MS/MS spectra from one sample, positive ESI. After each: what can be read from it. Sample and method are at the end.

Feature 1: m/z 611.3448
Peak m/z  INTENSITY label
344.173   100       C19H24N2O4+•
468.249   94        C26H34N3O5+ (C7H13NO2 lost)
593.333   52        C33H45N4O6+ (H2O lost)
343.165   34        C19H23N2O4+
301.154   33        C17H21N2O3+
180.102   14        C10H14NO2+
469.252   13
594.338   10
148.075   10        C9H10NO+
329.150   10        C18H21N2O4+
200.092   9         C9H14NO4+
86.096    9         C5H12N+
345.175   9
83.086    8         C6H11+
Annotation?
Likely formula C33H46N4O7 ([M+H]+, ion C33H47N4O7+). Confidence 0.96. Retention time: 2.5 min.

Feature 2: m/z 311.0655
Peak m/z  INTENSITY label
311.065   100       C16H11N2O5+ precursor
283.071   86        C15H11N2O4+ (CO lost)
265.060   57        C15H9N2O3+ (CH2O2 lost)
294.063   21        C16H10N2O4+•
293.055   14        C16H9N2O4+ (H2O lost)
266.067   13
284.074   6
89.060    6
237.066   6         C14H9N2O2+ (C2H2O3 lost)
297.050   5         C15H9N2O5+ (CH2 lost)
73.029    4
133.086   3
What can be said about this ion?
Likely formula C16H10N2O5 ([M+H]+, ion C16H11N2O5+). Confidence 0.84. Retention time: 2.5 min.

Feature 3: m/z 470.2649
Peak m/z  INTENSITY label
470.265   100       C26H36N3O5+ precursor
345.181   99        C19H25N2O4+ (C7H11NO lost)
166.086   12        C9H12NO2+
83.086    11        C6H11+
126.091   10        C7H12NO+
200.091   9         C9H14NO4+
346.184   9
180.102   8         C10H14NO2+
86.096    7         C5H12N+
55.055    6         C4H7+
94.065    5         C6H8N+
285.160   5         C17H21N2O2+ (C9H15NO3 lost)
178.086   3
301.154   3
Best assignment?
Ion formula C26H36N3O5+; adduct and structure open. Possibly formed in the source. Confidence 0.90. Retention time: 2.6 min.

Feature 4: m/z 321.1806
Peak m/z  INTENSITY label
168.102   100       C9H14NO2+ (C8H11NO2 lost)
150.091   72        C9H12NO+ (C8H13NO3 lost)
178.086   56        C10H12NO2+ (C7H13NO2 lost)
108.081   51        C7H10N+
126.091   45        C7H12NO+ (C10H13NO3 lost)
275.175   36        C16H23N2O2+ (CH2O2 lost)
303.170   31        C17H23N2O3+ (H2O lost)
196.097   25        C10H14NO3+ (C7H11NO lost)
83.086    21        C6H11+
136.076   16        C8H10NO+ (C9H15NO3 lost)
321.181   11        C17H25N2O4+ precursor
55.055    8         C4H7+
293.185   8         C16H25N2O3+ (CO lost)
233.165   7         C14H21N2O+ (C3H4O3 lost)
Which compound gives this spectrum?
Likely formula C17H24N2O4 ([M+H]+, ion C17H25N2O4+). Confidence 0.92. Retention time: 2.6 min.

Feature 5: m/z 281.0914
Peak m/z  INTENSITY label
281.092   100       C16H13N2O3+ precursor
263.081   74        C16H11N2O2+ (H2O lost)
87.044    33        C4H7O2+ (C12H6N2O lost)
250.074   20        C15H10N2O2+•
73.029    16        C3H5O2+
235.087   12        C15H11N2O+ (CH2O2 lost)
234.079   11        C15H10N2O+•
251.080   6
216.952   6
264.084   5
145.053   5
234.057   3
121.101   3
72.107    3
Identity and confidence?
Ion formula probably C16H13N2O3+. Confidence 0.82. Retention time: 2.7 min.

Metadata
Source given for the study: environmental samples
Instrument: Q Exactive
Preparation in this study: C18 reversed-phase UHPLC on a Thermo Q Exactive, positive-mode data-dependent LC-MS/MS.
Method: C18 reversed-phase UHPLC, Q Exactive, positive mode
Study: EMP 500 Metabolomics
Tags: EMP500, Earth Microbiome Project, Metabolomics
